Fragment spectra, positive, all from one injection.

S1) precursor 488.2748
    163.1497   0.057
    176.9995   0.056
    195.0031   0.272 "C3H9NaO6P+"
    325.2725   0.643
    326.2757   0.084
    427.2180   0.093 "C20H37NaO6P+ (C2H7NO lost)"
    443.1795   0.087
    445.2284   1.000 "C20H39NaO7P+ (C2H5N lost)"
    446.2331   0.200
    462.1941   0.075
Result: C22H44NNaO7P+; most likely C22H44NO7P as [M+Na]+. No structure assigned. Likely class: Glycerophospholipids. Confidence 0.94. Observed at 5.9 min.

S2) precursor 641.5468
    115.0861   1.000 "C5H11N2O+"
    116.0696   0.195 "C5H10NO2+"
    141.0636   0.093
    333.2906   0.201 "C21H37N2O+"
    351.3010   0.288
    352.2845   0.370 "C21H38NO3+"
    353.2912   0.094
    369.3098   0.286 "C21H41N2O3+"
    370.3123   0.104
    641.5497   0.244 "C37H73N2O6+ (precursor)"
Result: C37H73N2O6+; most likely C37H72N2O6 as [M+H]+. No structure assigned. Confidence 0.92. Observed at 10.0 min.
Chance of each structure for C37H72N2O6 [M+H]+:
- CCCCCCCCCCCCCC(O)CC(=O)OC(CCCCCCCCCCCCC)CC(=O)NC(CCCN)C(=O)O (in silico) 0.09
- CC(C)CCCCCCCCCCC(O)CC(=O)OC(CCCCCCCCCCC(C)C)CC(=O)NC(CCCN)C(=O)O (in silico) 0.04
- not listed 0.87

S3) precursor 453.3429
    100.1110   0.248 "C6H14N+"
    209.1628   0.162 "C12H21N2O+"
    210.1684   0.071
    227.1743   1.000 "C12H23N2O2+"
    228.1797   0.139
Result: Composition C24H45N4O4+; not identified further. Confidence 0.91. Observed at 1.3 min.

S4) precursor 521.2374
    107.0495   0.059 "C7H7O+"
    136.0750   0.160 "C8H10NO+"
    137.0764   0.055
    198.1401   0.046
    233.1275   0.092 "C13H17N2O2+"
    261.1242   1.000 "C14H17N2O3+"
    262.1346   0.129
Result: Composition C28H33N4O6+; not identified further. Likely class: Carboxylic acids and derivatives. Confidence 1.00. Observed at 1.5 min.

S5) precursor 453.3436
    100.1080   0.128
    209.1646   0.235 "C12H21N2O+"
    227.1745   1.000 "C12H23N2O2+"
    228.1776   0.064
    361.6759   0.042
Result: Composition C24H45N4O4+; not identified further. Confidence 0.91. Observed at 1.3 min.

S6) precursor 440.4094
    102.0921   0.093 "C5H12NO+"
    123.1203   0.057
    128.1118   0.066
    155.0175   0.061
    283.2610   0.805 "C18H35O2+"
    284.2661   0.159
    300.2870   0.156 "C18H38NO2+"
    340.3188   1.000 "C21H42NO2+"
    341.3198   0.261
    440.4113   0.330 "C27H54NO3+ (precursor)"
Result: C27H54NO3+; most likely C27H53NO3 as [M+H]+. No structure assigned. Likely class: Fatty Acyls. Confidence 0.94. Observed at 6.8 min.
Chance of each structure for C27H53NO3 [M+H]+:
- CCCCCCCCCCCCCCCC(=O)OCCN1C(C)(C)CC(O)CC1(C)C (in silico) 0.21
- not listed 0.79

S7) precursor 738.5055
    120.9652   0.744
    164.0080   1.000 "C2H8NNaO4P+"
    413.2065   0.124
    575.5027   0.763
    576.5024   0.217
    597.4864   0.672
    598.4872   0.256
    695.4613   0.301 "C37H69NaO8P+ (C2H5N lost)"
    735.4736   0.130
    738.5026   0.247 "C39H74NNaO8P+ (precursor)"
Result: C39H74NNaO8P+; most likely C39H74NO8P as [M+Na]+. No structure assigned. Likely class: Glycerophospholipids. Confidence 0.90. Observed at 11.8 min.

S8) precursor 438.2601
    109.0995   0.145
    123.1144   0.136
    216.0519   0.131
    266.2476   0.181 "C17H32NO+"
    272.1435   0.151
    273.1777   0.121
    297.2386   1.000
    298.2394   0.130
    310.2031   0.105 "C17H28NO4+"
    329.1856   0.118 "C17H30O4P+"
Result: [M+H]+ of LPE 15:1, C20H40NO7P (rule-based lipid annotation). Observed at 5.4 min.

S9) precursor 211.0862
    167.0625   0.190
    168.0688   0.126
    169.0764   0.996 "C11H9N2+ (C2H2O lost)"
    170.0794   0.128
    185.0731   0.043
    192.0660   0.081
    193.0753   1.000 "C13H9N2+ (H2O lost)"
    194.0770   0.075
    211.0853   0.711 "C13H11N2O+ (precursor)"
Result: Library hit: 1-acetyl beta carboline; C13H10N2O; [M+H]+; CC(=O)c1nccc2c1[nH]c1ccccc12. Class: Alkaloids and derivatives / Harmala alkaloids. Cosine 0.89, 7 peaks. Observed at 4.5 min.

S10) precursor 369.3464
    196.1757   0.094
    238.2202   0.057
    243.9403   0.043
    322.3101   1.000 "C21H40NO+ (CH5NO lost)"
    323.3157   0.180
    341.2337   0.050
    351.3326   0.085
    352.3217   0.201 "C22H42NO2+ (NH3 lost)"
    352.3665   0.052
    369.3420   0.069
Result: Composition C22H45N2O2+; not identified further. Confidence 0.96. Observed at 6.0 min.

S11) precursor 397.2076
    127.0828   0.189
    141.0623   0.413
    155.0783   0.155
    169.0590   0.334 "C7H9N2O3+"
    183.0752   0.250 "C8H11N2O3+"
    183.1476   0.778 "C10H19N2O+"
    229.1524   1.000 "C11H21N2O3+"
    230.1628   0.219
    266.1154   0.478
    351.2024   0.188 "C17H27N4O4+ (CH2O2 lost)"
Result: C18H29N4O6+; most likely C18H28N4O6 as [M+H]+. No structure assigned. Likely class: Polypeptides. Confidence 0.93. Observed at 2.8 min.
Chance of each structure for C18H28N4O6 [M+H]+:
- CCC(C)C(NC(=O)C1CCCN1C(=O)CNC(=O)C1CCC(=O)N1)C(=O)O (in silico) 0.12
- CC(C)CC(NC(=O)C1CCCN1C(=O)CNC(=O)C1CCC(=O)N1)C(=O)O (in silico) 0.06
- not listed 0.82

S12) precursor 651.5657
    115.0857   1.000 "C5H11N2O+"
    116.0707   0.269 "C5H10NO2+"
    237.2235   0.136
    351.2977   0.571 "C21H39N2O2+"
    352.2867   0.270
    367.2936   0.131 "C21H39N2O3+"
    369.3110   0.369 "C21H41N2O3+"
    397.3421   0.130 "C23H45N2O3+"
    649.5529   0.134
    651.5636   0.208 "C39H75N2O5+ (precursor)"
Result: C39H75N2O5+; most likely C39H74N2O5 as [M+H]+. No structure assigned. Likely class: Carboxylic acids and derivatives. Confidence 0.93. Observed at 10.6 min.
Chance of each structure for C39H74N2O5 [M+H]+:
- CCCCCCCCC=CCCCCCCCC(=O)OC(CCCCCCCCCCCCC)CC(=O)NC(CCCN)C(=O)O (in silico) 0.09
- CCCCCCCCC=CCCCCCCCC(=O)OC(CCCCCCCC)CCCCCCC(=O)NC(CCCN)C(=O)O 0.07
- not listed 0.84

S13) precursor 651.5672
    115.0854   1.000 "C5H11N2O+"
    116.0724   0.122
    237.2231   0.109
    333.2906   0.100 "C21H37N2O+"
    351.2982   0.528 "C21H39N2O2+"
    352.2877   0.231
    369.3109   0.281 "C21H41N2O3+"
    370.3115   0.170
    397.3405   0.141 "C23H45N2O3+"
    651.5624   0.173 "C39H75N2O5+ (precursor)"
Result: C39H75N2O5+; most likely C39H74N2O5 as [M+H]+. No structure assigned. Likely class: Carboxylic acids and derivatives. Confidence 0.92. Observed at 10.6 min.
Chance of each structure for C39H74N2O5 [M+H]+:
- CCCCCCCCC=CCCCCCCCC(=O)OC(CCCCCCCCCCCCC)CC(=O)NC(CCCN)C(=O)O (in silico) 0.09
- CCCCCCCCC=CCCCCCCCC(=O)OC(CCCCCCCC)CCCCCCC(=O)NC(CCCN)C(=O)O 0.07
- not listed 0.84

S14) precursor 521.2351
    107.0466   0.055
    108.0532   0.049
    136.0777   0.325
    155.0800   0.062 "C7H11N2O2+"
    261.1225   1.000 "C14H17N2O3+"
    262.1273   0.162
    263.1253   0.045
Result: Composition C28H33N4O6+; not identified further. Likely class: Carboxylic acids and derivatives. Confidence 1.00. Observed at 1.5 min.

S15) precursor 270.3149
    129.1405   0.036
    145.9204   0.033
    156.1735   0.076 "C10H22N+"
    158.1894   0.370 "C10H24N+"
    166.9904   0.039
    224.2344   0.110
    226.2573   0.151
    252.2330   0.047
    254.1311   0.035
    270.3150   1.000 "C18H40N+ (precursor)"
Result: Composition C18H40N+; not identified further. Likely class: Organonitrogen compounds. Confidence 0.94. Observed at 5.8 min.

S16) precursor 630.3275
    129.1006   0.087
    147.0751   0.123 "C5H11N2O3+"
    222.1206   0.077
    227.0969   0.111 "C5H15N4O6+"
    240.1266   0.075
    244.1270   1.000
    245.1290   0.141
    369.1933   0.102 "C20H25N4O3+"
    387.1979   0.115
    630.3258   0.305 "C30H44N7O8+ (precursor)"
Result: C30H44N7O8+; most likely C30H43N7O8 as [M+H]+. No structure assigned. Likely class: Polypeptides. Confidence 0.93. Observed at 2.7 min.
Chance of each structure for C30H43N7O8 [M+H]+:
- NCCCCC(NC(=O)C1CCC(=O)N1)C(=O)NC(Cc1ccccc1)C(=O)N1CCCC1C(=O)NC(CCC(N)=O)C(=O)O (in silico) 0.23
- not listed 0.77

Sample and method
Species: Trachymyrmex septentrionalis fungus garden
Acquired on: maXis
This injection: extract: DCM:MeOH 2:1; material: fungus garden; method: C18 UHPLC, maXis Q-TOF ESI
Study: 20180213 NSF FGA metadata MassIVE
